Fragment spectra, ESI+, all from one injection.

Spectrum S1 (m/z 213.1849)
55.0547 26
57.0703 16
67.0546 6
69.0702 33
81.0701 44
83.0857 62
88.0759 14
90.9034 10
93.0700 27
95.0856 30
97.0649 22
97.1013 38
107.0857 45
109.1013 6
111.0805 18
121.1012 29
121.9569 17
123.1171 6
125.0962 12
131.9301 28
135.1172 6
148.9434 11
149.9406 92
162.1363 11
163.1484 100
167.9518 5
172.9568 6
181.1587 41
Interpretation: The ion is C13H25O2+. Estimated probability 0.94. Eluted at 8.8 min.
Peak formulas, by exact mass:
55.0547: C4H7+
57.0703: C4H9+
67.0546: C5H7+
69.0702: C5H9+
81.0701: C6H9+
83.0857: C6H11+
93.0700: C7H9+
95.0856: C7H11+
97.0649: C6H9O+
97.1013: C7H13+
107.0857: C8H11+
109.1013: C8H13+
111.0805: C7H11O+
123.1171: C9H15+
125.0962: C8H13O+
135.1172: C10H15+
163.1484: C12H19+
181.1587: C12H21O+

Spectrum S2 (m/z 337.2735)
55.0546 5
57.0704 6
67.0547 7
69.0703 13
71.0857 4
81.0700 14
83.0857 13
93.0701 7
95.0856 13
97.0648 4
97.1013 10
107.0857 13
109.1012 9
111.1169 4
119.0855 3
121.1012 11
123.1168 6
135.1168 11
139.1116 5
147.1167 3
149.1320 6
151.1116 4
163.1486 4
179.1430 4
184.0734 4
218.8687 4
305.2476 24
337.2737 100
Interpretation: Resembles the [M+H-H2O]+ spectrum of FA 18:1;O methyl ester (m/z 295.2632); the precursor differs by +C2H2O. Ion formula C21H37O3+. Reads as an acetyl group added. The formula is firmer than the structure. Eluted at 8.9 min.
Peak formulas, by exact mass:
55.0546: C4H7+
57.0704: C4H9+
67.0547: C5H7+
69.0703: C5H9+
71.0857: C5H11+
81.0700: C6H9+
83.0857: C6H11+
93.0701: C7H9+
95.0856: C7H11+
97.0648: C6H9O+
97.1013: C7H13+
107.0857: C8H11+
109.1012: C8H13+
111.1169: C8H15+
119.0855: C9H11+
121.1012: C9H13+
123.1168: C9H15+
135.1168: C10H15+
139.1116: C9H15O+
147.1167: C11H15+
149.1320: C11H17+
151.1116: C10H15O+
163.1486: C12H19+
179.1430: C12H19O+
305.2476: C20H33O2+
337.2737: precursor

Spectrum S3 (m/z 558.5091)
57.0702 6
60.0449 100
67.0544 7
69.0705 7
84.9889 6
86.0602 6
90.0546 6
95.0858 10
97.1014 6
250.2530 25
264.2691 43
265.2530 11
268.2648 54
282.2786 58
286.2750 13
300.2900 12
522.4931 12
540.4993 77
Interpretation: C33H68NO5+; most likely C33H67NO5 as [M+H]+. No structure assigned. Likely class: Sphingolipids. Estimated probability 0.97. Eluted at 8.9 min.
Peak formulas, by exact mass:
57.0702: C4H9+
60.0449: C2H6NO+
67.0544: C5H7+
69.0705: C5H9+
86.0602: C4H8NO+
90.0546: C3H8NO2+
95.0858: C7H11+
97.1014: C7H13+
250.2530: C17H32N+
264.2691: C18H34N+
265.2530: C18H33O+
268.2648: C17H34NO+
282.2786: C18H36NO+
286.2750: C17H36NO2+
300.2900: C18H38NO2+
540.4993: C33H66NO4+

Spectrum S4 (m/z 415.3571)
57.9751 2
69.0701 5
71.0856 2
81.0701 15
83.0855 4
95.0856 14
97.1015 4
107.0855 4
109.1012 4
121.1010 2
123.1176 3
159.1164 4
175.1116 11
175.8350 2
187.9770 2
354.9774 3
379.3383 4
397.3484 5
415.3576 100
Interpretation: The ion is C28H47O2+. Likely class: Steroids and steroid derivatives. Estimated probability 1.00. Eluted at 9.0 min.
Peak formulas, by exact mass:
69.0701: C5H9+
71.0856: C5H11+
81.0701: C6H9+
83.0855: C6H11+
95.0856: C7H11+
97.1015: C7H13+
107.0855: C8H11+
109.1012: C8H13+
121.1010: C9H13+
123.1176: C9H15+
159.1164: C12H15+
175.1116: C12H15O+
397.3484: C28H45O+
415.3576: precursor

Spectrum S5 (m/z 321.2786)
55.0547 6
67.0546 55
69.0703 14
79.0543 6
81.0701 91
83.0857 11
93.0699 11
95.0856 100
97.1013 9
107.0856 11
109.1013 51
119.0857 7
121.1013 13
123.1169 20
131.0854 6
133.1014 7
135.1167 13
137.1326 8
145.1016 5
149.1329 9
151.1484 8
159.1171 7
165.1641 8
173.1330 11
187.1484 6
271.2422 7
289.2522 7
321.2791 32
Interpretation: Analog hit: FA 20:2;O | [M+H-H2O]+ | delta +14.0157 | +CH2. That gives C21H37O2+. Probably one more CH2 (methylated form or homolog); the site is not known. Eluted at 9.0 min.
Peak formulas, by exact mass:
55.0547: C4H7+
67.0546: C5H7+
69.0703: C5H9+
79.0543: C6H7+
81.0701: C6H9+
83.0857: C6H11+
93.0699: C7H9+
95.0856: C7H11+
97.1013: C7H13+
107.0856: C8H11+
109.1013: C8H13+
119.0857: C9H11+
121.1013: C9H13+
123.1169: C9H15+
131.0854: C10H11+
133.1014: C10H13+
135.1167: C10H15+
137.1326: C10H17+
145.1016: C11H13+
149.1329: C11H17+
151.1484: C11H19+
159.1171: C12H15+
165.1641: C12H21+
173.1330: C13H17+
271.2422: C20H31+
289.2522: C20H33O+
321.2791: precursor

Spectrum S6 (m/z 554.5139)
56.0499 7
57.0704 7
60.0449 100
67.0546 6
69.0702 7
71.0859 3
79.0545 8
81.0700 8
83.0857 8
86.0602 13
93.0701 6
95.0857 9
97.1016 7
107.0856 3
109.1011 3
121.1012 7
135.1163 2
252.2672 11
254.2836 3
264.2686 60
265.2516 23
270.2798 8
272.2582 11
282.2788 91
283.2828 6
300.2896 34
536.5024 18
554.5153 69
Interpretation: The ion is C34H68NO4+. Estimated probability 1.00. Eluted at 9.2 min.
Peak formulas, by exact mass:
56.0499: C3H6N+
57.0704: C4H9+
60.0449: C2H6NO+
67.0546: C5H7+
69.0702: C5H9+
79.0545: C6H7+
81.0700: C6H9+
83.0857: C6H11+
86.0602: C4H8NO+
93.0701: C7H9+
95.0857: C7H11+
97.1016: C7H13+
121.1012: C9H13+
264.2686: C18H34N+
270.2798: C17H36NO+
272.2582: C16H34NO2+
282.2788: C18H36NO+
300.2896: C18H38NO2+
536.5024: C34H66NO3+
554.5153: precursor

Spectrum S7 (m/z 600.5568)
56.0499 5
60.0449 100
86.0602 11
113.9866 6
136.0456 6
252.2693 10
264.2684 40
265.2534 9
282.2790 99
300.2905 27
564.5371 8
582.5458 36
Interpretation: C36H74NO5+; most likely C36H73NO5 as [M+H]+. No structure assigned. Likely class: Sphingolipids. Estimated probability 0.99. Eluted at 9.6 min.
Peak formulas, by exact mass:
56.0499: C3H6N+
60.0449: C2H6NO+
86.0602: C4H8NO+
252.2693: C17H34N+
264.2684: C18H34N+
265.2534: C18H33O+
282.2790: C18H36NO+
300.2905: C18H38NO2+
564.5371: C36H70NO3+
582.5458: C36H72NO4+

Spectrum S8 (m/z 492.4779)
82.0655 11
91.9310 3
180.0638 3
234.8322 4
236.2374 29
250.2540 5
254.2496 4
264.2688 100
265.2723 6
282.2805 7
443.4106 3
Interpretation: ceramide; Cer 18:1;O2/14:0; C32H63NO3; [M+H-H2O]+. Eluted at 9.8 min.
Peak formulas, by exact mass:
82.0655: C5H8N+
236.2374: C16H30N+
250.2540: C17H32N+
264.2688: C18H34N+
282.2805: C18H36NO+

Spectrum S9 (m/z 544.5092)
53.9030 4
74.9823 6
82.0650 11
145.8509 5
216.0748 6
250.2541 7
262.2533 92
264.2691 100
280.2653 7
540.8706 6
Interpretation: Level 3: Cer 36:3;O2 | C36H67NO3 | [M+H-H2O]+. Eluted at 9.9 min.
Peak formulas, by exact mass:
82.0650: C5H8N+
250.2541: C17H32N+
262.2533: C18H32N+
264.2691: C18H34N+

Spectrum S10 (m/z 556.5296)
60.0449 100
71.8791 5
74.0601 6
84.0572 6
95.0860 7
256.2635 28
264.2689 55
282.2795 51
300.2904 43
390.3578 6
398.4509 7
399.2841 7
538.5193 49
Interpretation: C34H70NO4+; most likely C34H69NO4 as [M+H]+. No structure assigned. Likely class: Sphingolipids. Estimated probability 0.98. Eluted at 10.1 min.
Peak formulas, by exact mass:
60.0449: C2H6NO+
74.0601: C3H8NO+
95.0860: C7H11+
256.2635: C16H34NO+
264.2689: C18H34N+
282.2795: C18H36NO+
300.2904: C18H38NO2+
390.3578: C22H48NO4+
538.5193: C34H68NO3+

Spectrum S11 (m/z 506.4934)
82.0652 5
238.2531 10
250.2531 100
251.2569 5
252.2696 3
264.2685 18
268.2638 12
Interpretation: C33H64NO2+; most likely C33H65NO3 as [M+H-H2O]+. No structure assigned. Likely class: Sphingolipids. Estimated probability 1.00. Eluted at 10.1 min.
Peak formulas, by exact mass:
82.0652: C5H8N+
238.2531: C16H32N+
250.2531: C17H32N+
264.2685: C18H34N+
268.2638: C17H34NO+

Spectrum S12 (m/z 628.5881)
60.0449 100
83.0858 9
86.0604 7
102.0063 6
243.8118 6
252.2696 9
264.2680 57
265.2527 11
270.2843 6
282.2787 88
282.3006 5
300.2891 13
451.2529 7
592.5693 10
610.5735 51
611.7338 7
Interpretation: C38H78NO5+; most likely C38H77NO5 as [M+H]+. No structure assigned. Likely class: Sphingolipids. Estimated probability 0.94. Eluted at 10.2 min.
Peak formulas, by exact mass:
60.0449: C2H6NO+
83.0858: C6H11+
86.0604: C4H8NO+
252.2696: C17H34N+
264.2680: C18H34N+
265.2527: C18H33O+
282.2787: C18H36NO+
300.2891: C18H38NO2+
592.5693: C38H74NO3+

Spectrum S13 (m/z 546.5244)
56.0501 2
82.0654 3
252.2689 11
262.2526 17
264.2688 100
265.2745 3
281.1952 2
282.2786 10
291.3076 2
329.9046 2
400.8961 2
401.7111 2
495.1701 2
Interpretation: Cer 18:1;O2/18:1, C36H69NO3, [M+H-H2O]+; ceramide by its class-specific fragments. Eluted at 10.4 min.
Peak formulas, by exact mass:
252.2689: C17H34N+
262.2526: C18H32N+
264.2688: C18H34N+
282.2786: C18H36NO+

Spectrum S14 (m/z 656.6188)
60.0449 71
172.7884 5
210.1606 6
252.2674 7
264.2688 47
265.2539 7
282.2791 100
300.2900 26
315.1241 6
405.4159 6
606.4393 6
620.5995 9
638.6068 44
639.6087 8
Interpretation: C40H82NO5+; most likely C40H81NO5 as [M+H]+. No structure assigned. Likely class: Sphingolipids. Estimated probability 0.97. Eluted at 10.9 min.
Peak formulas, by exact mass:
60.0449: C2H6NO+
264.2688: C18H34N+
265.2539: C18H33O+
282.2791: C18H36NO+
300.2900: C18H38NO2+
620.5995: C40H78NO3+
638.6068: C40H80NO4+

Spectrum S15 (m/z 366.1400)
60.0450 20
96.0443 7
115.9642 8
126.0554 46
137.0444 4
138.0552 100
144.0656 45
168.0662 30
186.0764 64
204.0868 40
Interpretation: [M+H-H2O]+ of C14H25NO11: Gal.beta.1-4GlcNAc, CC(=O)NC1C(O)OC(CO)C(OC2OC(CO)C(O)C(O)C2O)C1O, or an isomer much like it. Likely class: Organooxygen compounds. Estimated probability 0.94. Eluted at 11.9 min.
Peak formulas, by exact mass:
60.0450: C2H6NO+
96.0443: C5H6NO+
126.0554: C6H8NO2+
137.0444: C4H9O5+
138.0552: C7H8NO2+
144.0656: C6H10NO3+
168.0662: C8H10NO3+
186.0764: C8H12NO4+
204.0868: C8H14NO5+
Structure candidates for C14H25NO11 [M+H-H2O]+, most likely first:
Gal.beta.1-4GlcNAc, CC(=O)NC1C(O)OC(CO)C(OC2OC(CO)C(O)C(O)C2O)C1O (40%)
Glycan Lacto-N-biose, CC(=O)NC1C(O)OC(CO)C(O)C1OC1OC(CO)C(O)C(O)C1O (6%)
none of these (54%)

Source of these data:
Source: Mus musculus
MS platform: Q Exactive
Sample: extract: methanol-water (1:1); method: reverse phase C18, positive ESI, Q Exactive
Dataset: ABX 3D Mouse Plates 1-16
